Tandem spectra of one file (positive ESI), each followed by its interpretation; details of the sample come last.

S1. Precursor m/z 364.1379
75.0949 [57]; 134.0064 [48] CH5NNaO5+; 143.0317 [202] C4H8NaO4+; 202.0844 [75] C10H13NNaO2+; 205.2075 [58]; 232.0842 [57]; 244.0946 [725] C12H15NNaO3+; 364.1364 [999] C16H23NNaO7+ precursor
Call: C16H23NNaO7+; most likely C16H23NO7 as [M+Na]+. No structure assigned. RT = 1.7 min.
Structure candidates for C16H23NO7 [M+Na]+, most likely first: COc1cc(C=CCNC(C=O)C(O)C(O)C(O)CO)ccc1O, p=0.30; COC(=O)C(Cc1ccccc1)NC(C=O)C(O)C(O)C(O)CO (in silico), p=0.09; not listed, p=0.61

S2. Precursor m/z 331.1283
150.0547 [98] C8H8NO2+; 152.0707 [929] C8H10NO2+; 169.0757 [99] C11H9N2+; 180.0661 [164] C9H10NO3+; 197.0919 [266] C9H13N2O3+; 268.0967 [922] C16H14NO3+ (CH5NO2 lost); 286.1071 [178] C16H16NO4+ (CH3NO lost); 296.0916 [123] C17H14NO4+ (H2O + NH3 lost); 313.1174 [999] C17H17N2O4+ (H2O lost); 331.1290 [288] C17H19N2O5+ precursor
Call: Formula only (level 4): C17H18N2O5, [M+H]+. RT = 1.7 min

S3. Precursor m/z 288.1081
108.0808 [199] C7H10N+; 154.0865 [116] C8H12NO2+; 164.0702 [63] C9H10NO2+; 168.1016 [560] C9H14NO2+; 182.0810 [81] C9H12NO3+; 196.0971 [554] C10H14NO3+ (C2H4O4 lost); 210.0770 [72] C10H12NO4+ (C2H6O3 lost); 224.0920 [999] C11H14NO4+ (CH2O2 + H2O lost); 242.1021 [109] C11H16NO5+ (CH2O2 lost); 288.1078 [86] C12H18NO7+ precursor
Call: C12H18NO7+; most likely C12H17NO7 as [M+H]+. No structure assigned. Class: Carboxylic acids and derivatives. RT = 1.7 min

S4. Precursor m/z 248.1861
84.0808 [18]; 88.0394 [94] C3H6NO2+; 98.0965 [241] C6H12N+; 102.0913 [38]; 116.1071 [314] C6H14NO+; 130.0865 [100] C6H12NO2+; 144.1020 [999] C7H14NO2+; 216.1599 [23]; 225.0704 [71]
Call: Composition C12H26NO4+; not identified further. Class: Carboxylic acids and derivatives. RT = 1.7 min

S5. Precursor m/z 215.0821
84.9599 [64]; 128.0707 [11]; 141.1030 [13]; 142.0656 [23]; 158.9274 [27]; 169.0762 [999] C11H9N2+ (CH2O2 lost); 176.9383 [37]; 197.0715 [17]; 204.9335 [17]; 215.0819 [846] C12H11N2O2+ precursor
Call: Ion formula probably C12H11N2O2+. RT = 1.7 min.
Structure candidates for C12H10N2O2 [M+H]+, most likely first: 4,9-dihydro-3H-pyrido[3,4-b]indole-3-carboxylic acid, O=C(O)C1Cc2c([nH]c3ccccc23)C=N1, p=0.35; not listed, p=0.65

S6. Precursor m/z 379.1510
144.0809 [999] C10H10N+; 172.0600 [47] C7H10NO4+; 174.0777 [45]; 182.0449 [143] C8H8NO4+; 218.0661 [233] C8H12NO6+; 361.1396 [289] C18H21N2O6+ (H2O lost)
Call: C18H23N2O7+; most likely C18H22N2O7 as [M+H]+. No structure assigned. RT = 1.8 min

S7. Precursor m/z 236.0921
95.0496 [18]; 139.0629 [104] C7H9NO2+•; 159.0679 [22]; 174.0917 [767] C11H12NO+ (CH2O3 lost); 175.0624 [33]; 176.0713 [19]; 190.0864 [441] C11H12NO2+ (CH2O2 lost); 201.9254 [19]; 218.0815 [999] C12H12NO3+ (H2O lost); 236.0904 [19] C12H14NO4+ precursor
Call: C12H14NO4+; most likely C12H13NO4 as [M+H]+. No structure assigned. RT = 1.9 min

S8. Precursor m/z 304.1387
97.0286 [278] C5H5O2+; 114.0913 [382] C6H12NO+; 143.0578 [106]; 160.0970 [236] C7H14NO3+; 194.1175 [833] C11H16NO2+; 212.1288 [333] C11H18NO3+ (C2H4O4 lost); 215.0372 [109]; 258.1337 [999] C12H20NO5+ (CH2O2 lost); 268.1171 [102] C13H18NO5+ (2 H2O lost); 304.1388 [278] C13H22NO7+ precursor
Call: Composition C13H22NO7+; not identified further. Class: Carboxylic acids and derivatives. RT = 1.9 min

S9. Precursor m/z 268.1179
132.0812 [21]; 178.0862 [153] C10H12NO2+ (C3H6O3 lost); 178.1228 [55] C11H16NO+ (C2H2O4 lost); 194.0813 [999] C10H12NO3+ (C3H6O2 lost); 220.0972 [60] C12H14NO3+ (CH4O2 lost); 222.1127 [24]; 222.1311 [45]; 240.1427 [55]; 250.1068 [121] C13H16NO4+ (H2O lost); 268.1175 [435] C13H18NO5+ precursor
Call: C13H18NO5+; most likely C13H17NO5 as [M+H]+. No structure assigned. Class: Carboxylic acids and derivatives. RT = 1.9 min

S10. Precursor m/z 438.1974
86.0966 [165] C5H12N+; 97.0284 [127] C5H5O2+; 132.1020 [107] C6H14NO2+; 212.1282 [172] C11H18NO3+; 230.1389 [668] C11H20NO4+; 258.1335 [568] C12H20NO5+; 276.1438 [428] C12H22NO6+; 392.1917 [105] C17H30NO9+ (CH2O2 lost); 402.1764 [384] C18H28NO9+ (2 H2O lost); 420.1867 [999] C18H30NO10+ (H2O lost)
Call: Composition C18H32NO11+; not identified further. RT = 2.0 min

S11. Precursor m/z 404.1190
125.0597 [33]; 137.0472 [132] C7H7NO2+•; 153.0543 [93] C8H9O3+; 164.0343 [33]; 166.0136 [35]; 179.0578 [55]; 181.0370 [203] C8H7NO4+•; 196.0605 [764] C9H10NO4+; 224.0556 [999] C10H10NO5+; 242.0658 [40] C10H12NO6+
Call: Composition C16H22NO11+; not identified further. Class: Organooxygen compounds. RT = 2.0 min

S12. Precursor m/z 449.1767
137.0469 [39]; 153.0548 [56] C8H9O3+; 181.0371 [108] C8H7NO4+•; 196.0606 [621] C9H10NO4+; 224.0557 [999] C10H10NO5+; 225.0631 [26]; 242.0660 [238] C10H12NO6+; 403.1675 [35]; 447.3477 [26]; 449.1753 [119] C18H29N2O11+ precursor
Call: C18H29N2O11+; most likely C18H25NO11 as [M+NH4]+. No structure assigned. RT = 2.1 min

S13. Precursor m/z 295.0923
84.0445 [318] C4H6NO+; 130.0500 [617] C5H8NO3+; 138.0548 [226] C7H8NO2+; 166.0499 [455] C8H8NO3+; 194.0817 [207] C10H12NO3+; 221.0927 [256] C11H13N2O3+ (C2H2O3 lost); 222.0764 [999] C11H12NO4+ (C2H3NO2 lost); 250.0710 [734] C12H12NO5+ (CH3NO lost); 251.0661 [330] C11H11N2O5+ (C2H4O lost); 267.0974 [260] C12H15N2O5+ (CO lost)
Call: Ion formula probably C13H15N2O6+. RT = 2.1 min

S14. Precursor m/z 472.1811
97.0285 [147] C5H5O2+; 120.0809 [290] C8H10N+; 132.0808 [175] C9H10N+; 166.0864 [187] C9H12NO2+; 218.0656 [159] C8H12NO6+; 264.1230 [526] C14H18NO4+; 292.1178 [741] C15H18NO5+; 310.1282 [511] C15H20NO6+; 436.1605 [379] C21H26NO9+ (2 H2O lost); 454.1713 [999] C21H28NO10+ (H2O lost)
Call: Composition C21H30NO11+; not identified further. RT = 2.2 min

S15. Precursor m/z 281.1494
99.0441 [119] C5H7O2+; 168.1020 [107] C9H14NO2+; 178.1227 [105] C11H16NO+; 206.1178 [172] C12H16NO2+ (C2H5NO2 lost); 208.1333 [82] C12H18NO2+ (C2H3NO2 lost); 224.1288 [279] C12H18NO3+ (C2H3NO lost); 235.1443 [765] C13H19N2O2+ (CH2O2 lost); 253.1549 [999] C13H21N2O3+ (CO lost); 263.1392 [473] C14H19N2O3+ (H2O lost); 281.1494 [589] C14H21N2O4+ precursor
Call: C14H21N2O4+; most likely C14H20N2O4 as [M+H]+. No structure assigned. RT = 2.2 min

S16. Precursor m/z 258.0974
84.0809 [15]; 85.0286 [14]; 120.0810 [13]; 138.0915 [22]; 140.0678 [18]; 145.0496 [22]; 182.0814 [999] C9H12NO3+ (C2H4O3 lost); 226.0714 [485] C10H12NO5+ (CH4O lost); 258.0969 [234] C11H16NO6+ precursor
Call: Ion formula probably C11H16NO6+. RT = 2.3 min

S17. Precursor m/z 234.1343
83.0491 [29]; 84.9596 [21]; 89.0597 [40]; 101.0596 [41] C5H9O2+; 111.0441 [191] C6H7O2+; 129.0549 [66] C6H9O3+; 155.0704 [301] C8H11O3+ (C2H9NO2 lost); 173.0810 [447] C8H13O4+ (C2H7NO lost); 199.0963 [74] C10H15O4+ (H2O + NH3 lost); 217.1074 [999] C10H17O5+ (NH3 lost)
Call: Composition C10H20NO5+; not identified further. RT = 2.4 min

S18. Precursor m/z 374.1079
95.0492 [38]; 110.0604 [127] C6H8NO+; 117.1403 [35]; 123.0436 [35]; 166.0502 [907] C8H8NO3+; 194.0448 [999] C9H8NO4+
Call: Composition C15H20NO10+; not identified further. Class: Organooxygen compounds. RT = 2.4 min

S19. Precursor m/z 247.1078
79.0545 [86] C6H7+; 82.0653 [53] C5H8N+; 83.0730 [134]; 106.0652 [13]; 110.0600 [190] C6H8NO+; 124.0868 [153]; 134.0600 [324] C8H8NO+; 150.0556 [27]; 178.0499 [999] C9H8NO3+ (C4H7N lost); 247.1073 [43] C13H15N2O3+ precursor
Call: Ion formula probably C13H15N2O3+. RT = 2.7 min.
Structure candidates for C13H14N2O3 [M+H]+, most likely first: COc1cc2c(cc1O)N=CC1CCCN1C2=O, p=0.10; COc1ccc2c(c1)C(=O)N1CCCC1C(=O)N2, p=0.05; not listed, p=0.85

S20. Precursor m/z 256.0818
123.0441 [47] C7H7O2+; 164.0338 [32]; 168.0656 [147] C8H10NO3+ (C3H4O3 lost); 178.0502 [39]; 181.0370 [999] C8H7NO4+•; 196.0605 [248] C9H10NO4+ (C2H4O2 lost); 224.0555 [245] C10H10NO5+ (CH4O lost); 232.9278 [35]; 238.0710 [171] C11H12NO5+ (H2O lost); 256.0812 [69] C11H14NO6+ precursor
Call: Composition C11H14NO6+; not identified further. Class: Carboxylic acids and derivatives. RT = 2.7 min

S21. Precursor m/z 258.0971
75.0443 [305] C3H7O2+; 110.0602 [200] C6H8NO+; 138.0549 [446] C7H8NO2+; 139.0381 [49] C7H7O3+; 140.0680 [92]; 156.0657 [828] C7H10NO3+; 166.0501 [450] C8H8NO3+ (C3H8O3 lost); 170.0815 [758] C8H12NO3+ (C3H4O3 lost); 194.0447 [999] C9H8NO4+ (C2H8O2 lost); 226.0711 [533] C10H12NO5+ (CH4O lost)
Call: C11H16NO6+; most likely C11H15NO6 as [M+H]+. No structure assigned. RT = 2.8 min

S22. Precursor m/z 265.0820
100.0392 [35]; 110.0604 [25]; 132.9386 [18]; 138.0551 [93] C7H8NO2+; 166.0499 [999] C8H8NO3+ (C4H5NO2 lost); 184.8029 [19]; 208.1341 [20]; 221.0927 [92] C11H13N2O3+ (CO2 lost); 237.1592 [189]; 265.0818 [916] C12H13N2O5+ precursor
Call: C12H13N2O5+; most likely C12H12N2O5 as [M+H]+. No structure assigned. RT = 2.8 min

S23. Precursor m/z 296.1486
99.0441 [60] C5H7O2+; 166.0502 [122] C8H8NO3+; 206.1173 [116] C12H16NO2+ (C3H6O3 lost); 206.1541 [36]; 222.1127 [999] C12H16NO3+ (C3H6O2 lost); 232.1340 [24]; 248.1277 [83] C14H18NO3+ (CH4O2 lost); 250.1439 [20]; 278.1385 [142] C15H20NO4+ (H2O lost); 296.1487 [716] C15H22NO5+ precursor
Call: C15H22NO5+; most likely C15H21NO5 as [M+H]+. No structure assigned. RT = 2.8 min

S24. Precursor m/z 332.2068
78.0552 [91] C2H8NO2+; 81.0700 [269] C6H9+; 95.0855 [85] C7H11+; 115.0391 [503] C5H7O3+; 123.1168 [999] C9H15+; 133.0495 [89] C5H9O4+; 160.0598 [38]; 174.0764 [168] C7H12NO4+; 192.0865 [438] C7H14NO5+; 332.2086 [202] C16H30NO6+ precursor
Call: Ion formula probably C16H30NO6+. RT = 2.9 min

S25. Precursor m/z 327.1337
150.0553 [56] C8H8NO2+; 252.1024 [68] C16H14NO2+ (C2H5NO2 lost); 253.1099 [51]; 254.1174 [236] C16H16NO2+ (C2H3NO2 lost); 269.1043 [61]; 282.1120 [999] C17H16NO3+ (CH3NO lost); 292.0962 [366] C18H14NO3+ (H2O + NH3 lost); 309.1233 [58] C18H17N2O3+ (H2O lost); 310.1077 [134] C18H16NO4+ (NH3 lost); 327.1340 [435] C18H19N2O4+ precursor
Call: C18H19N2O4+; most likely C18H18N2O4 as [M+H]+. No structure assigned. RT = 2.9 min

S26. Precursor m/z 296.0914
87.0443 [21]; 103.0541 [253] C8H7+; 149.0600 [30]; 159.0440 [245] C10H7O2+; 202.9627 [20]; 250.0853 [36]; 263.0579 [143] C16H9NO3+•; 278.0807 [999] C17H12NO3+ (H2O lost)
Call: C17H14NO4+; most likely C17H13NO4 as [M+H]+. No structure assigned. RT = 3.0 min

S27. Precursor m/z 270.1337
150.0917 [79] C9H12NO+; 154.0854 [29]; 164.1069 [92] C10H14NO+; 192.1018 [451] C11H14NO2+ (C2H6O3 lost); 194.1175 [639] C11H16NO2+ (C2H4O3 lost); 210.1127 [88] C11H16NO3+ (C2H4O2 lost); 224.1283 [983] C12H18NO3+ (CH2O2 lost); 238.1074 [999] C12H16NO4+ (CH4O lost); 256.1183 [82] C12H18NO5+ (CH2 lost); 270.1328 [325] C13H20NO5+ precursor
Call: C13H20NO5+; most likely C13H19NO5 as [M+H]+. No structure assigned. Class: Carboxylic acids and derivatives. RT = 3.1 min

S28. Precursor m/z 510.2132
121.0648 [295] C8H9O+; 137.0600 [74] C8H9O2+; 145.0284 [208] C9H5O2+; 147.0441 [65] C9H7O2+; 149.0593 [64] C9H9O2+; 175.0382 [72] C10H7O3+; 177.0547 [999] C10H9O3+; 201.0543 [501] C12H9O3+; 312.1216 [276] C15H20O7+•; 462.1917 [75] C27H28NO6+ (CH4O2 lost)
Call: Composition C28H32NO8+; not identified further. Class: Lignan glycosides. RT = 3.1 min

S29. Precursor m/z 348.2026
86.0965 [339] C5H12N+; 88.0394 [266] C3H6NO2+; 128.1071 [262] C7H14NO+; 140.1430 [405] C9H18N+; 174.1131 [251] C8H16NO3+; 186.1487 [999] C10H20NO2+; 230.1390 [277] C11H20NO4+; 258.1343 [258] C12H20NO5+ (C4H10O2 lost); 302.1957 [430] C15H28NO5+ (CH2O2 lost); 348.2029 [601] C16H30NO7+ precursor
Call: Composition C16H30NO7+; not identified further. Class: Carboxylic acids and derivatives. RT = 3.2 min

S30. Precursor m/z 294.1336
164.0709 [137] C9H10NO2+; 177.2284 [21]; 192.0657 [624] C10H10NO3+; 206.0802 [29]; 220.1343 [47] C13H18NO2+ (C2H2O3 lost); 238.0712 [112] C11H12NO5+ (C4H8 lost); 248.1281 [999] C14H18NO3+ (CH2O2 lost); 249.9459 [24]; 266.1395 [29]; 294.1333 [553] C15H20NO5+ precursor
Call: C15H20NO5+; most likely C15H19NO5 as [M+H]+. No structure assigned. RT = 3.3 min.
Structure candidates for C15H19NO5 [M+H]+, most likely first: CCCCOC(=O)C1NC(C(=O)O)Cc2ccc(O)cc21, p=0.24; COc1cc(C=O)cc2c1OC(C(C)C)C(=O)N2CCO, p=0.05; not listed, p=0.71

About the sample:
Source: Zea mays
MS platform: Q-Exactive
Preparation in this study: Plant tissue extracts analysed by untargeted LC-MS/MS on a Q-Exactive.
Sample metadata: material: root; time: time point T4; treatment: uninoculated control
Title: Corn Time Laps II
Tags: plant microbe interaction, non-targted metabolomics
